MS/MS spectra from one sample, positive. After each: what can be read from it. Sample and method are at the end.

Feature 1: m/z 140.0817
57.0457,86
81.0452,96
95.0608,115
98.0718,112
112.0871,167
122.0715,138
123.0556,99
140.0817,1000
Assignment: C6H10N3O+; most likely C6H9N3O as [M+H]+. No structure assigned. RT 1.3 min. Energy setting: 35.
Chance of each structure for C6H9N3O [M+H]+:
- N-[2-(1H-imidazol-5-yl)ethyl]formamide, O=CNCCc1cnc[nH]1, p=20%
- 4-Amino-5-hydroxymethyl-2-methylpyrimidine, Cc1ncc(CO)c(=N)[nH]1, p=16%
- histidinal, NC(C=O)Cc1c[nH]cn1, p=6%
- not listed, p=58%

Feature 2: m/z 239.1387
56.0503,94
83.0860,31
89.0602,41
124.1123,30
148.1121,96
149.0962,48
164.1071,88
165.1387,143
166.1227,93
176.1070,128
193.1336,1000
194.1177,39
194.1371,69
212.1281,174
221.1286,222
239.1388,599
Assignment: Composition C12H19N2O3+; not identified further. Likely class: Carboxylic acids and derivatives. RT 1.5 min. Energy setting: 35.

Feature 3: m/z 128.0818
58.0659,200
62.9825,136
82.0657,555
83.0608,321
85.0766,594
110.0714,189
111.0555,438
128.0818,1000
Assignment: Composition C5H10N3O+; not identified further. RT 1.3 min. Energy setting: 35.

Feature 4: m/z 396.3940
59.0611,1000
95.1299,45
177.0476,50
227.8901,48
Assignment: Composition C24H50N3O+; not identified further. This ion alone may not settle the call. RT 1.2 min. Energy setting: 35.

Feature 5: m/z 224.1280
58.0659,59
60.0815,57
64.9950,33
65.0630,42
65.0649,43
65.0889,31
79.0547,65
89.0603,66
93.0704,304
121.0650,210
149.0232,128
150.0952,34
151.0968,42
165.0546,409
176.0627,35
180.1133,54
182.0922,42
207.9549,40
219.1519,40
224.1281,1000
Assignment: Composition C12H18NO3+; not identified further. RT 1.3 min. Energy setting: 35.

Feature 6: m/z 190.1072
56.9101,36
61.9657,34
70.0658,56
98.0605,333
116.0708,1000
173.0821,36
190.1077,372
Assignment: Composition C8H16NO4+; not identified further. RT 1.3 min. Energy setting: 35.

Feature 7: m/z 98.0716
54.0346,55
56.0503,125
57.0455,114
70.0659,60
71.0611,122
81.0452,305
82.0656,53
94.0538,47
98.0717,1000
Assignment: Composition C4H8N3+; not identified further. RT 1.3 min. Energy setting: 35.

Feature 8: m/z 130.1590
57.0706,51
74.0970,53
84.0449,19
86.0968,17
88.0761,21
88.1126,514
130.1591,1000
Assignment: Composition C8H20N+; not identified further. Likely class: Organonitrogen compounds. RT 1.3 min. Energy setting: 35.

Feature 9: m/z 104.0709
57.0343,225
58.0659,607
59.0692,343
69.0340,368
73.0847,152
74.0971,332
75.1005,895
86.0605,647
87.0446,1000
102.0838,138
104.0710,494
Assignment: C4H10NO2+; most likely C4H9NO2 as [M+H]+. No structure assigned. RT 1.5 min. Energy setting: 35.
Chance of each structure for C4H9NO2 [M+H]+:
- 3-aminoisobutanoic acid, CC(CN)C(=O)O, p=39%
- gamma-Aminobutyric acid, NCCCC(=O)O, p=8%
- not listed, p=53%

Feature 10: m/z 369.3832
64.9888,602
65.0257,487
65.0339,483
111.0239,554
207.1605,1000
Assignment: Unknown. RT 1.4 min. Energy setting: 35.

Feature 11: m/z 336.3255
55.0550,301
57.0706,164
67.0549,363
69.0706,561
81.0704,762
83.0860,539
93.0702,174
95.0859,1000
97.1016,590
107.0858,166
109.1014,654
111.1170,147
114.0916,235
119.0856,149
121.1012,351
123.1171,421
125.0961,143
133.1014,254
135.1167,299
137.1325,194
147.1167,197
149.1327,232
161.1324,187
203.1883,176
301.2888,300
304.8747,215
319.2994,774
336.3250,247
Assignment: C22H42NO+; most likely C22H41NO as [M+H]+. No structure assigned. RT 1.2 min. Energy setting: 35.

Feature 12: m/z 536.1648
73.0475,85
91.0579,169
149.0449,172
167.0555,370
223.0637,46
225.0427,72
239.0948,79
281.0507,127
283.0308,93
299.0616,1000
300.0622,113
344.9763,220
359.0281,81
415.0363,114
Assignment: No annotation. RT 1.4 min. Energy setting: 35.

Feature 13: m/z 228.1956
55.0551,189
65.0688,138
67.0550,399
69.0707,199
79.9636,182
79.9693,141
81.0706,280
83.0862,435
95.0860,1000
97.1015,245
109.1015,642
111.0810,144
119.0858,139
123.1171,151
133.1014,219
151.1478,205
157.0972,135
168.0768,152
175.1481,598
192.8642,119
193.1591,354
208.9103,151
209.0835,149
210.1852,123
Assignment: Composition C13H26NO2+; not identified further. RT 1.4 min. Energy setting: 35.

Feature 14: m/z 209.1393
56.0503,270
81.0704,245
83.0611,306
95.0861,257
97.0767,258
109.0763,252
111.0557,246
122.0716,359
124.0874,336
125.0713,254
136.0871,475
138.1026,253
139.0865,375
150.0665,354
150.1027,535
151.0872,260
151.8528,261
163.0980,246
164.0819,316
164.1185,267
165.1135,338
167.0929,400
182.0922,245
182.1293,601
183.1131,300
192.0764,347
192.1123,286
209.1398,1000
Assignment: Unknown. RT 1.4 min. Energy setting: 35.

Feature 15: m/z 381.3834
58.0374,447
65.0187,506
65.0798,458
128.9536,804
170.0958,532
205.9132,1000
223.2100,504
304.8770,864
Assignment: Unknown. RT 1.4 min. Energy setting: 35.

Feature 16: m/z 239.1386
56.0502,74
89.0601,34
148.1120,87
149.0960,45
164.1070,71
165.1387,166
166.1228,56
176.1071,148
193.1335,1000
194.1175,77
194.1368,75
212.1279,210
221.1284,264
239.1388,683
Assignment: Composition C12H19N2O3+; not identified further. Likely class: Carboxylic acids and derivatives. RT 1.3 min. Energy setting: 35.

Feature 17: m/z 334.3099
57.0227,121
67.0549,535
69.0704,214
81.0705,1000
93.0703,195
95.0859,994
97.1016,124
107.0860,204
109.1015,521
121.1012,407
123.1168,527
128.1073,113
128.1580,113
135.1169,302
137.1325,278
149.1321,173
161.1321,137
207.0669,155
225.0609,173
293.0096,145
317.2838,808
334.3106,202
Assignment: Composition C22H40NO+; not identified further. RT 1.4 min. Energy setting: 35.

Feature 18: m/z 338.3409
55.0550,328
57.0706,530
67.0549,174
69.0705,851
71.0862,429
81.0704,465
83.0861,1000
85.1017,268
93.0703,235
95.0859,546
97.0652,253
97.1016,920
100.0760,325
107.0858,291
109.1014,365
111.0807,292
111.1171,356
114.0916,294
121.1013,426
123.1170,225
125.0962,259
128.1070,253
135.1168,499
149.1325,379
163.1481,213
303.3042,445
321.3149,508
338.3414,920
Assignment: Composition C22H44NO+; not identified further. Likely class: Fatty Acyls. May be an in-source fragment. RT 1.3 min. Energy setting: 35.

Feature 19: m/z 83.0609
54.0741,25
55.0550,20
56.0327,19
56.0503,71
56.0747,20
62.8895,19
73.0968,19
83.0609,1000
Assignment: Unknown. RT 1.4 min. Energy setting: 35.

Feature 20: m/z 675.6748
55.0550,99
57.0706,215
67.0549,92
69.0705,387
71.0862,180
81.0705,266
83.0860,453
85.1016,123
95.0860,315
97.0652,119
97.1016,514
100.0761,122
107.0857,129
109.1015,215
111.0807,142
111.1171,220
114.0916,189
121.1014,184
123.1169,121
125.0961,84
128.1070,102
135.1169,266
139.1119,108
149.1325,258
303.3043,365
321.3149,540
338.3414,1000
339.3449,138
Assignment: Composition C44H87N2O2+; not identified further. Likely class: Fatty Acyls. RT 1.3 min. Energy setting: 35.

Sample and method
Organism or sample type: Bacteroides thetaiotaomicron
Acquired on: Thermo Q-Exactive HF
Study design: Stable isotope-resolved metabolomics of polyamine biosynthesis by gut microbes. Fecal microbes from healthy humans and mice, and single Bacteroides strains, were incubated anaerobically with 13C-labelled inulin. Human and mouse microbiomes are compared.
Sample metadata: method: HILIC-HRMS; treatment: 13C-labelled inulin tracer; strain: ATCC 29148; material: microbial cells; time: 24 h
Title: Investigation of polyamine biosynthesis and metabolism in gut microbiome by stale isotope resolved metabolomics
